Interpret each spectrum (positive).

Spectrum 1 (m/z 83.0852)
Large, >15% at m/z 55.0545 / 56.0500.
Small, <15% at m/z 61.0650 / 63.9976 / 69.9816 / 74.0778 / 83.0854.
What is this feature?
Composition C6H11+; not identified further. Eluted at 821 s.
Fragment ions: 55.0545 = C4H7+ (loss of C2H4) | 83.0854 = C6H11+ precursor

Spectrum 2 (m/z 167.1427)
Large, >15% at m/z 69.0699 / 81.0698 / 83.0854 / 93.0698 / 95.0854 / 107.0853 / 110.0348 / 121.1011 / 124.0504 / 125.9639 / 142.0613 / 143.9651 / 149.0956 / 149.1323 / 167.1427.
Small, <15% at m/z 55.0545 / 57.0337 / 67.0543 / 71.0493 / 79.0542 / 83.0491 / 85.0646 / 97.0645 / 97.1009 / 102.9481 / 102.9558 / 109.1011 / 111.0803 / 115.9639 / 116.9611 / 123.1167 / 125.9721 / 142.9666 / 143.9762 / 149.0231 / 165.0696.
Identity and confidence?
Composition C11H19O+; not identified further. Eluted at 822 s.
Fragment ions: 55.0545 = C4H7+ (loss of C7H12O) | 57.0337 = C3H5O+ (loss of C8H14) | 67.0543 = C5H7+ (loss of C6H12O) | 69.0699 = C5H9+ (loss of C6H10O) | 71.0493 = C4H7O+ (loss of C7H12) | 79.0542 = C6H7+ (loss of C5H12O) | 81.0698 = C6H9+ (loss of C5H10O) | 83.0491 = C5H7O+ (loss of C6H12) | 83.0854 = C6H11+ (loss of C5H8O) | 85.0646 = C5H9O+ (loss of C6H10) | 93.0698 = C7H9+ (loss of C4H10O) | 95.0854 = C7H11+ (loss of C4H8O) | 97.0645 = C6H9O+ (loss of C5H10) | 97.1009 = C7H13+ (loss of C4H6O) | 107.0853 = C8H11+ (loss of C3H8O) | 109.1011 = C8H13+ (loss of C3H6O) | 111.0803 = C7H11O+ (loss of C4H8) | 121.1011 = C9H13+ (loss of C2H6O) | 123.1167 = C9H15+ (loss of C2H4O) | 149.1323 = C11H17+ (loss of H2O) | 167.1427 = C11H19O+ precursor

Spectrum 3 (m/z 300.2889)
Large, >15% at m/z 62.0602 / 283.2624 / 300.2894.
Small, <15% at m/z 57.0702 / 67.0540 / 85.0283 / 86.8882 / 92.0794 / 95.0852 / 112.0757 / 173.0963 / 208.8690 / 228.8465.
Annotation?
Level 3: NAE 16:0 | C18H37NO2 | [M+H]+. Eluted at 825 s.
Fragment ions: 57.0702 = C4H9+ | 62.0602 = C2H8NO+ | 85.0283 = C4H5O2+ | 112.0757 = C6H10NO+ (loss of C12H28O) | 283.2624 = C18H35O2+ (loss of NH3) | 300.2894 = C18H38NO2+ precursor

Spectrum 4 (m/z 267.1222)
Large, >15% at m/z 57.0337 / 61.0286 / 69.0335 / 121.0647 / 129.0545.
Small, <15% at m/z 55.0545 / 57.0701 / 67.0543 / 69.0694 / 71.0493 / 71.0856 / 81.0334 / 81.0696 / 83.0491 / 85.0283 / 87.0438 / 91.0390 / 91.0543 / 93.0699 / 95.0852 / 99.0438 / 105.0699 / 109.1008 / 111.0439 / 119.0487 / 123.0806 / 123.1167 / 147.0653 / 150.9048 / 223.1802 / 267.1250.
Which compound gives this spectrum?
Composition C14H19O5+; not identified further. Eluted at 828 s.
Structure candidates for C14H20O6 [M+H-H2O]+, most likely first: Cc1ccc(C2OC(CO)C(O)C(C(O)CO)O2)cc1, p=6% | Cc1ccc(C2OCC(O)C(C(O)C(O)CO)O2)cc1, p=6% | none of these, p=88%
Fragment ions: 57.0337 = C3H5O+ | 61.0286 = C2H5O2+ | 69.0335 = C4H5O+ (loss of C10H14O4) | 81.0334 = C5H5O+ (loss of C9H14O4) | 83.0491 = C5H7O+ (loss of C9H12O4) | 85.0283 = C4H5O2+ (loss of C10H14O3) | 87.0438 = C4H7O2+ (loss of C10H12O3) | 91.0390 = C3H7O3+ (loss of C11H12O2) | 93.0699 = C7H9+ (loss of C7H10O5) | 95.0852 = C7H11+ (loss of C7H8O5) | 99.0438 = C5H7O2+ (loss of C9H12O3) | 105.0699 = C8H9+ (loss of C6H10O5) | 111.0439 = C6H7O2+ (loss of C8H12O3) | 121.0647 = C8H9O+ (loss of C6H10O4) | 129.0545 = C6H9O3+ (loss of C8H10O2) | 147.0653 = C6H11O4+ (loss of C8H8O) | 267.1250 = C14H19O5+ precursor

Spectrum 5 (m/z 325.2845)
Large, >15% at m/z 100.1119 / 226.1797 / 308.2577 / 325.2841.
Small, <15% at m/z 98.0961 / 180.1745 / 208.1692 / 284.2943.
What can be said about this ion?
Composition C19H37N2O2+; not identified further. Eluted at 829 s.
Fragment ions: 100.1119 = C6H14N+ | 180.1745 = C12H22N+ (loss of C7H15NO2) | 208.1692 = C13H22NO+ (loss of C6H15NO) | 226.1797 = C13H24NO2+ (loss of C6H13N) | 308.2577 = C19H34NO2+ (loss of NH3) | 325.2841 = C19H37N2O2+ precursor

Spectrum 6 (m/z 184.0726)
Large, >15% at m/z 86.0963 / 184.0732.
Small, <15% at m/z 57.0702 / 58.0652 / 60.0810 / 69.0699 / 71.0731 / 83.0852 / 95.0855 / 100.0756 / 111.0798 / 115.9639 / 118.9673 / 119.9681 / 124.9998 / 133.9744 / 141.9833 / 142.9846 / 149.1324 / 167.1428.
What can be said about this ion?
Composition C5H15NO4P+; not identified further. Likely class: Organonitrogen compounds. Eluted at 836 s.
Fragment ions: 60.0810 = C3H10N+ (loss of C2H5O4P) | 69.0699 = C5H9+ (loss of H6NO4P) | 86.0963 = C5H12N+ (loss of H3PO4) | 100.0756 = C5H10NO+ (loss of H5O3P) | 124.9998 = C2H6O4P+ (loss of C3H9N) | 184.0732 = C5H15NO4P+ precursor

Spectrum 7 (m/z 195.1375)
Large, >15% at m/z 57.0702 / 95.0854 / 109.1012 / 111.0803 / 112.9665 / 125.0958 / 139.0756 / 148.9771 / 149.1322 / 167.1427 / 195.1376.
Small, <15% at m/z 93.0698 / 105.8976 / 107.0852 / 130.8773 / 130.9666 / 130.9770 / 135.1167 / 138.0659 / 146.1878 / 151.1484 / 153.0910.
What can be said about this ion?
Composition C12H19O2+; not identified further. Eluted at 843 s.
Fragment ions: 57.0702 = C4H9+ (loss of C8H10O2) | 93.0698 = C7H9+ (loss of C5H10O2) | 95.0854 = C7H11+ (loss of C5H8O2) | 107.0852 = C8H11+ (loss of C4H8O2) | 109.1012 = C8H13+ (loss of C4H6O2) | 111.0803 = C7H11O+ (loss of C5H8O) | 125.0958 = C8H13O+ (loss of C4H6O) | 135.1167 = C10H15+ (loss of C2H4O2) | 139.0756 = C8H11O2+ (loss of C4H8) | 149.1322 = C11H17+ (loss of CH2O2) | 151.1484 = C11H19+ (loss of CO2) | 153.0910 = C9H13O2+ (loss of C3H6) | 167.1427 = C11H19O+ (loss of CO) | 195.1376 = C12H19O2+ precursor

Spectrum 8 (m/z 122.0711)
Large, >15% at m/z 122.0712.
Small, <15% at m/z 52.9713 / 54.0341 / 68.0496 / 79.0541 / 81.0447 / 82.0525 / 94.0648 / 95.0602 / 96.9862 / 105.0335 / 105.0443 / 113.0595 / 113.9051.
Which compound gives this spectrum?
Composition C6H8N3+; not identified further. Eluted at 846 s.
Fragment ions: 54.0341 = C3H4N+ (loss of C3H4N2) | 68.0496 = C4H6N+ (loss of C2H2N2) | 81.0447 = C4H5N2+ (loss of C2H3N) | 95.0602 = C5H7N2+ (loss of HCN) | 105.0443 = C6H5N2+ (loss of NH3) | 122.0712 = C6H8N3+ precursor

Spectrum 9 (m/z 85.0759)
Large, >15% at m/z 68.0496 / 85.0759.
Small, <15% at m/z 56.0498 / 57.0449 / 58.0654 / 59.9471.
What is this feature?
Composition C4H9N2+; not identified further. Eluted at 848 s.
Structure candidates for C4H8N2 [M+H]+, most likely first: 4-aminobutanenitrile, N#CCCCN, p=11% | 2-methylpropane-1,3-diimine, CC(C=N)C=N, p=4% | none of these, p=85%
Fragment ions: 56.0498 = C3H6N+ (loss of CH3N) | 57.0449 = C2H5N2+ (loss of C2H4) | 58.0654 = C3H8N+ (loss of HCN) | 68.0496 = C4H6N+ (loss of NH3) | 85.0759 = C4H9N2+ precursor

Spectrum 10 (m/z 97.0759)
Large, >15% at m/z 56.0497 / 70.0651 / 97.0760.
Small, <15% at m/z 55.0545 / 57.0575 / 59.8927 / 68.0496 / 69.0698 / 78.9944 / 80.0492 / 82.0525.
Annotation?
Composition C5H9N2+; not identified further. Eluted at 848 s.
Fragment ions: 55.0545 = C4H7+ (loss of CH2N2) | 56.0497 = C3H6N+ (loss of C2H3N) | 68.0496 = C4H6N+ (loss of CH3N) | 70.0651 = C4H8N+ (loss of HCN) | 80.0492 = C5H6N+ (loss of NH3) | 97.0760 = C5H9N2+ precursor

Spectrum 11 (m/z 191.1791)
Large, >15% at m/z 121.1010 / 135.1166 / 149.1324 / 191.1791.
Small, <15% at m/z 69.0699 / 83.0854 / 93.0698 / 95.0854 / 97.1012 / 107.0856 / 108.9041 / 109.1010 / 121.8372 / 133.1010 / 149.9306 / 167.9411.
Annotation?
Composition C14H23+; not identified further. Eluted at 849 s.
Fragment ions: 69.0699 = C5H9+ (loss of C9H14) | 83.0854 = C6H11+ (loss of C8H12) | 95.0854 = C7H11+ (loss of C7H12) | 107.0856 = C8H11+ (loss of C6H12) | 109.1010 = C8H13+ (loss of C6H10) | 121.1010 = C9H13+ (loss of C5H10) | 135.1166 = C10H15+ (loss of C4H8) | 149.1324 = C11H17+ (loss of C3H6) | 191.1791 = C14H23+ precursor

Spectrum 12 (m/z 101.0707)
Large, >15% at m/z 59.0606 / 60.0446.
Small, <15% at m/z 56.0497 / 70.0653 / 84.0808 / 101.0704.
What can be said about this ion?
Composition C4H9N2O+; not identified further. Eluted at 863 s.
Fragment ions: 56.0497 = C3H6N+ (loss of CH3NO) | 59.0606 = C2H7N2+ (loss of C2H2O) | 60.0446 = C2H6NO+ (loss of C2H3N) | 101.0704 = C4H9N2O+ precursor

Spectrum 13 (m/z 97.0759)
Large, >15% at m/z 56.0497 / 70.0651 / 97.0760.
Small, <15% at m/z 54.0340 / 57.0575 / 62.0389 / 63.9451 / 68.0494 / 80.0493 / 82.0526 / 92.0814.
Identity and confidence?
Composition C5H9N2+; not identified further. Eluted at 894 s.
Fragment ions: 54.0340 = C3H4N+ (loss of C2H5N) | 56.0497 = C3H6N+ (loss of C2H3N) | 68.0494 = C4H6N+ (loss of CH3N) | 70.0651 = C4H8N+ (loss of HCN) | 80.0493 = C5H6N+ (loss of NH3) | 97.0760 = C5H9N2+ precursor

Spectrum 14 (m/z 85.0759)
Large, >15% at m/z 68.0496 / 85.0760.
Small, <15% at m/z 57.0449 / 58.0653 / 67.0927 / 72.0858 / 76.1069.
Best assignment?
Composition C4H9N2+; not identified further. Eluted at 901 s.
Structure candidates for C4H8N2 [M+H]+, most likely first: 4-aminobutanenitrile, N#CCCCN, p=21% | 3,4-dihydro-2H-pyrrol-5-amine, NC1=NCCC1, p=4% | none of these, p=75%
Fragment ions: 57.0449 = C2H5N2+ (loss of C2H4) | 58.0653 = C3H8N+ (loss of HCN) | 68.0496 = C4H6N+ (loss of NH3) | 85.0760 = C4H9N2+ precursor

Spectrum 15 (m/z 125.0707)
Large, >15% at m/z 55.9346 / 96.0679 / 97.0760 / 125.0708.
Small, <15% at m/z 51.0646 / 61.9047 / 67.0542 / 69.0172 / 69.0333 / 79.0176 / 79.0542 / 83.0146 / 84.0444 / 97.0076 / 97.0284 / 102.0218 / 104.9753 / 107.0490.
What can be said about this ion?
Composition C6H9N2O+; not identified further. Eluted at 1163 s.
Structure candidates for C6H8N2O [M+H]+, most likely first: Cn1cnc(CC=O)c1, p=7% | 2-(3-methylimidazol-4-yl)acetaldehyde, Cn1cncc1CC=O, p=4% | none of these, p=89%
Fragment ions: 67.0542 = C5H7+ (loss of CH2N2O) | 69.0333 = C4H5O+ (loss of C2H4N2) | 79.0176 = C5H3O+ (loss of CH6N2) | 84.0444 = C4H6NO+ (loss of C2H3N) | 97.0760 = C5H9N2+ (loss of CO) | 125.0708 = C6H9N2O+ precursor

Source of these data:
Species: Homo sapiens
Material: urine
Treatment: nonsmokers
Method: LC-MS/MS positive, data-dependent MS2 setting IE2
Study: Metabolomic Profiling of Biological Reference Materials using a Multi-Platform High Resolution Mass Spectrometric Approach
